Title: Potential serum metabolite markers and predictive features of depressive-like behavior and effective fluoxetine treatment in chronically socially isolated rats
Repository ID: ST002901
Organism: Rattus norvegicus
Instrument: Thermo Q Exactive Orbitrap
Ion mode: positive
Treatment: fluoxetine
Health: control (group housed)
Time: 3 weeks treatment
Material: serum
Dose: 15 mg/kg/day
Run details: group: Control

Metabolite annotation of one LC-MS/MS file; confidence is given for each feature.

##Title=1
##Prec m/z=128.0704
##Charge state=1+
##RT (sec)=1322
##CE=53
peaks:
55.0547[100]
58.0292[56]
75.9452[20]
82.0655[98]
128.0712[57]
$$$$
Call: Composition C6H10NO2+; not identified further.
Peak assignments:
- 55.0547: C4H7+ (C2H3NO2 lost)
- 58.0292: C2H4NO+ (C4H6O lost)
- 82.0655: C5H8N+ (CH2O2 lost)
- 128.0712: precursor

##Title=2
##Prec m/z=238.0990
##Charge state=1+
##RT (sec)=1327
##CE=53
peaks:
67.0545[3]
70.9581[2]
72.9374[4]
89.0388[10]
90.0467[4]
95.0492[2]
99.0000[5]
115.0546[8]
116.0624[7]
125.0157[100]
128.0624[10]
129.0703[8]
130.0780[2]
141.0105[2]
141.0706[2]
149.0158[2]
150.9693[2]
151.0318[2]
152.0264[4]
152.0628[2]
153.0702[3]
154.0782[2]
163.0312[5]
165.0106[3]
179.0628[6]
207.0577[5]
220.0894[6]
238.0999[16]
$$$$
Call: Neutral formula C13H16ClNO ([M+H]+); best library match Ketamine, SMILES CNC1(c2ccccc2Cl)CCCCC1=O. Isomers are not excluded.
Peak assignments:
- 67.0545: C5H7+ (C8H10ClNO lost)
- 89.0388: C7H5+ (C6H12ClNO lost)
- 99.0000: C5H4Cl+ (C8H13NO lost)
- 115.0546: C9H7+ (C4H10ClNO lost)
- 125.0157: C7H6Cl+ chlorobenzyl
- 128.0624: C10H8+•
- 129.0703: C10H9+ (C3H8ClNO lost)
- 141.0105: C7H6ClO+ (C6H11N lost)
- 141.0706: C11H9+ (C2H8ClNO lost)
- 149.0158: C9H6Cl+ (C4H11NO lost)
- 151.0318: C9H8Cl+ (C4H9NO lost)
- 152.0264: C8H7ClN+ (C5H10O lost)
- 163.0312: C10H8Cl+ (C3H9NO lost)
- 165.0106: C9H6ClO+ (C4H11N lost)
- 238.0999: precursor

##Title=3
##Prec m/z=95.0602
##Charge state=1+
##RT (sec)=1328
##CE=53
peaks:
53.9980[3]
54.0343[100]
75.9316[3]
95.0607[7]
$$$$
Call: Composition C5H7N2+; not identified further.
Peak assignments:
- 54.0343: C3H4N+ (C2H3N lost)
- 95.0607: precursor

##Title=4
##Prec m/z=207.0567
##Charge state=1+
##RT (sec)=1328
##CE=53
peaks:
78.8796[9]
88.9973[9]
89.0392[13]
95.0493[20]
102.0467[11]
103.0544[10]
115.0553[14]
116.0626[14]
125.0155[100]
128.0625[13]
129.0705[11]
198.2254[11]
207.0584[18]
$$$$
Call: Composition C12H12ClO+; not identified further.
Peak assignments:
- 89.0392: C7H5+ (C5H7ClO lost)
- 95.0493: C6H7O+ (C6H5Cl lost)
- 102.0467: C8H6+•
- 103.0544: C8H7+ (C4H5ClO lost)
- 115.0553: C9H7+ (C3H5ClO lost)
- 116.0626: C9H8+•
- 125.0155: C7H6Cl+ (C5H6O lost)
- 128.0625: C10H8+•
- 129.0705: C10H9+ (C2H3ClO lost)
- 207.0584: precursor
Candidates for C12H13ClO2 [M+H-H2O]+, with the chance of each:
- 2-(2-chlorophenyl)-2-hydroxycyclohexan-1-one, O=C1CCCCC1(O)c1ccccc1Cl 0.15
- not listed 0.85

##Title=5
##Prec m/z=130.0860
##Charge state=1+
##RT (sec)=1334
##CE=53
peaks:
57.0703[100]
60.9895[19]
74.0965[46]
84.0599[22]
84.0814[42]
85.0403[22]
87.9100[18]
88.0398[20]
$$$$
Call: Ion C6H12NO2+, likely [M+H]+ of C6H11NO2; structure open.
Peak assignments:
- 57.0703: C4H9+ (C2H3NO2 lost)
- 74.0965: C4H12N+ (C2O2 lost)
- 84.0814: C5H10N+ (CH2O2 lost)
- 88.0398: C3H6NO2+ (C3H6 lost)
Candidates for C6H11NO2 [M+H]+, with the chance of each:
- Pipecolic acid, O=C(O)C1CCCCN1 0.21
- 2-imino-4-methylpentanoic acid, CC(C)CC(=N)C(=O)O 0.03
- not listed 0.76

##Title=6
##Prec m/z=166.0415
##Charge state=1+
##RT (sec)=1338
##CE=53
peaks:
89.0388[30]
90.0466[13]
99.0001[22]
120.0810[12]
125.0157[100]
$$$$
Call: Composition C9H9ClN+; not identified further. Class: Benzene and substituted derivatives.
Peak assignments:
- 89.0388: C7H5+ (C2H4ClN lost)
- 90.0466: C7H6+•
- 99.0001: C5H4Cl+ (C4H5N lost)
- 125.0157: C7H6Cl+ (C2H3N lost)

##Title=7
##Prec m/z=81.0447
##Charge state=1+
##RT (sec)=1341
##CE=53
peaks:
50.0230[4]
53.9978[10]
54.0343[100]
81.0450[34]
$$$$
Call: Composition C4H5N2+; not identified further.
Peak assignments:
- 54.0343: C3H4N+ (HCN lost)
- 81.0450: precursor
Candidates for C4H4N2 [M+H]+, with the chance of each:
- Pyrimidine, c1cncnc1 0.14
- Pyrazine, c1cnccn1 0.08
- Pyridazine, c1ccnnc1 0.03
- not listed 0.75

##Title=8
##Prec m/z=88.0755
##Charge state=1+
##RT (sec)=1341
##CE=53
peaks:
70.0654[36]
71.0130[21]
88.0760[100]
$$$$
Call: Ion C4H10NO+, likely [M+H]+ of C4H9NO; structure open.
Peak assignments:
- 70.0654: C4H8N+ (H2O lost)
- 88.0760: precursor
Candidates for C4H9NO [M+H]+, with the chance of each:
- 2-(1-Aziridinyl)ethanol, OCCN1CC1 0.17
- pyrrolidin-3-ol, OC1CCNC1 0.06
- Morpholine, C1COCCN1 0.06
- 3-aminobutan-2-one, CC(=O)C(C)N 0.04
- not listed 0.67

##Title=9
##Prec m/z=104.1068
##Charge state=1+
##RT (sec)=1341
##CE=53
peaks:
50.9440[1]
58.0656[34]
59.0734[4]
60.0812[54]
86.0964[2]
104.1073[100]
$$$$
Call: Composition C5H14NO+; not identified further. Class: Organonitrogen compounds.
Peak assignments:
- 58.0656: C3H8N+ (C2H6O lost)
- 60.0812: C3H10N+ (C2H4O lost)
- 86.0964: C5H12N+ (H2O lost)
- 104.1073: precursor

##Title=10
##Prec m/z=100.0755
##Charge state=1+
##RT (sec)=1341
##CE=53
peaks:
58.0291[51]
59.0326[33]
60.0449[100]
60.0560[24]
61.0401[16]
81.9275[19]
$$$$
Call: Composition C5H10NO+; not identified further.
Peak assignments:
- 58.0291: C2H4NO+ (C3H6 lost)
- 60.0449: C2H6NO+ (C3H4 lost)

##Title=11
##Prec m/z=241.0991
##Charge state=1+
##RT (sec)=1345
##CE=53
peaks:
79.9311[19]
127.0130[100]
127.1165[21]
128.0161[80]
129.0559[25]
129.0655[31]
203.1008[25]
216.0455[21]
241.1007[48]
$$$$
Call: No annotation.

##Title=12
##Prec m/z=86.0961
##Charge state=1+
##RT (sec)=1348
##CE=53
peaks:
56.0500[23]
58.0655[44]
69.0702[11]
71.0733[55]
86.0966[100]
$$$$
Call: Composition C5H12N+; not identified further. Class: Organonitrogen compounds.
Peak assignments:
- 56.0500: C3H6N+ (C2H6 lost)
- 58.0655: C3H8N+ (C2H4 lost)
- 69.0702: C5H9+ (NH3 lost)
- 86.0966: precursor

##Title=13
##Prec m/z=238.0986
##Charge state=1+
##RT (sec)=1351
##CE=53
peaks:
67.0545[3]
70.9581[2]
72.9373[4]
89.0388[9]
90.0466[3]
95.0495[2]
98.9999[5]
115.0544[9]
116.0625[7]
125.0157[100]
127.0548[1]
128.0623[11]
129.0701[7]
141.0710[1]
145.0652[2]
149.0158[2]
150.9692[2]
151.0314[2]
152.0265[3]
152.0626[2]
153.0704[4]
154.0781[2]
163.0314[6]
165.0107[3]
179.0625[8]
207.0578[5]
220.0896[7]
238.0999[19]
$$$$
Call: Neutral formula C13H16ClNO ([M+H]+); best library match Ketamine, SMILES CNC1(c2ccccc2Cl)CCCCC1=O.
Peak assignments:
- 67.0545: C5H7+ (C8H10ClNO lost)
- 89.0388: C7H5+ (C6H12ClNO lost)
- 98.9999: C5H4Cl+ (C8H13NO lost)
- 115.0544: C9H7+ (C4H10ClNO lost)
- 125.0157: C7H6Cl+ chlorobenzyl
- 128.0623: C10H8+•
- 129.0701: C10H9+ (C3H8ClNO lost)
- 141.0710: C11H9+ (C2H8ClNO lost)
- 149.0158: C9H6Cl+ (C4H11NO lost)
- 151.0314: C9H8Cl+ (C4H9NO lost)
- 152.0265: C8H7ClN+ (C5H10O lost)
- 163.0314: C10H8Cl+ (C3H9NO lost)
- 165.0107: C9H6ClO+ (C4H11N lost)
- 238.0999: precursor

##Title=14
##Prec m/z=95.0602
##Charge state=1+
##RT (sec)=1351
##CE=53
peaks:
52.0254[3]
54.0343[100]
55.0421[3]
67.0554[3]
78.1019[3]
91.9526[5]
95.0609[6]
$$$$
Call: Composition C5H7N2+; not identified further.
Peak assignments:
- 54.0343: C3H4N+ (C2H3N lost)
- 95.0609: precursor

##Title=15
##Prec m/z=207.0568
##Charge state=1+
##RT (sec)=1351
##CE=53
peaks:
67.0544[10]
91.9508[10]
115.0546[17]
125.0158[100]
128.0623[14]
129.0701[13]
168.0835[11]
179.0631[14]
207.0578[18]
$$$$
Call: Composition C12H12ClO+; not identified further.
Peak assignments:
- 67.0544: C5H7+ (C7H5ClO lost)
- 115.0546: C9H7+ (C3H5ClO lost)
- 125.0158: C7H6Cl+ (C5H6O lost)
- 128.0623: C10H8+•
- 129.0701: C10H9+ (C2H3ClO lost)
- 179.0631: C11H12Cl+ (CO lost)
- 207.0578: precursor

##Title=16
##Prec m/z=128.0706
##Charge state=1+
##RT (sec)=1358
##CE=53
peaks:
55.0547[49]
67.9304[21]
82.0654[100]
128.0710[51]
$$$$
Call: Composition C6H10NO2+; not identified further.
Peak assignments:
- 55.0547: C4H7+ (C2H3NO2 lost)
- 82.0654: C5H8N+ (CH2O2 lost)
- 128.0710: precursor
Candidates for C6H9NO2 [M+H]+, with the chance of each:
- 2,3,4,5-tetrahydropyridine-2-carboxylic acid, O=C(O)C1CCCC=N1 0.24
- 4-Methylene-proline, C=C1CNC(C(=O)O)C1 0.11
- 3-azabicyclo[3.1.0]hexane-2-carboxylic acid, O=C(O)C1NCC2CC21 0.07
- not listed 0.58

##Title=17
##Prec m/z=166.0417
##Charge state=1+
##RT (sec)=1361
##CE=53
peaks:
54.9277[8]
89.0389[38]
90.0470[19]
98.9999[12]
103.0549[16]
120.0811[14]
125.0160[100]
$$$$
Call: Composition C9H9ClN+; not identified further. Class: Benzene and substituted derivatives.
Peak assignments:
- 89.0389: C7H5+ (C2H4ClN lost)
- 90.0470: C7H6+•
- 98.9999: C5H4Cl+ (C4H5N lost)
- 103.0549: C8H7+ (CH2ClN lost)
- 125.0160: C7H6Cl+ (C2H3N lost)

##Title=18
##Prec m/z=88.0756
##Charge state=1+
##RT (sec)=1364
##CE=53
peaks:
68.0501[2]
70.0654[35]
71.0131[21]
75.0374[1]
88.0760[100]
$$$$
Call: Ion C4H10NO+, likely [M+H]+ of C4H9NO; structure open.
Peak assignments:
- 70.0654: C4H8N+ (H2O lost)
- 88.0760: precursor
Candidates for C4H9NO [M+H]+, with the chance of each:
- 2-(1-Aziridinyl)ethanol, OCCN1CC1 0.17
- pyrrolidin-3-ol, OC1CCNC1 0.06
- Morpholine, C1COCCN1 0.06
- 3-aminobutan-2-one, CC(=O)C(C)N 0.04
- not listed 0.67

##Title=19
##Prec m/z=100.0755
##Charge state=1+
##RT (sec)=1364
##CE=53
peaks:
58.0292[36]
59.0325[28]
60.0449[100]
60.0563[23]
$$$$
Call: Composition C5H10NO+; not identified further.
Peak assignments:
- 58.0292: C2H4NO+ (C3H6 lost)
- 60.0449: C2H6NO+ (C3H4 lost)

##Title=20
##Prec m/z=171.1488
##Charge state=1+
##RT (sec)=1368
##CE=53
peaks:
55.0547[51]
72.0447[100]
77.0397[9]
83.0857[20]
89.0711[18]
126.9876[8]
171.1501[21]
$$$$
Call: Ion C9H19N2O+, likely [M+H]+ of C9H18N2O; structure open.
Peak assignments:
- 55.0547: C4H7+ (C5H12N2O lost)
- 72.0447: C3H6NO+ (C6H13N lost)
- 77.0397: C6H5+ (C3H14N2O lost)
- 83.0857: C6H11+ (C3H8N2O lost)
- 89.0711: C3H9N2O+ (C6H10 lost)
- 171.1501: precursor
Candidates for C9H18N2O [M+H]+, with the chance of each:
- 3-Cyclohexyl-1,1-dimethylurea, CN(C)C(=O)NC1CCCCC1 0.40
- not listed 0.60

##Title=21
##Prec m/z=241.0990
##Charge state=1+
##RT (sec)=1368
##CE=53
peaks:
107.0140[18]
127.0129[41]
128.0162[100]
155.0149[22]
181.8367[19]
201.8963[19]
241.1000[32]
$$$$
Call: Not annotated.

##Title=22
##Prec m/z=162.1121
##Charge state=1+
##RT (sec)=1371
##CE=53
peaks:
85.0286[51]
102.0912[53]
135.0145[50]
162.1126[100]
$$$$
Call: Composition C7H16NO3+; not identified further.
Peak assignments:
- 85.0286: C4H5O2+ (C3H11NO lost)
- 102.0912: C5H12NO+ (C2H4O2 lost)
- 162.1126: precursor
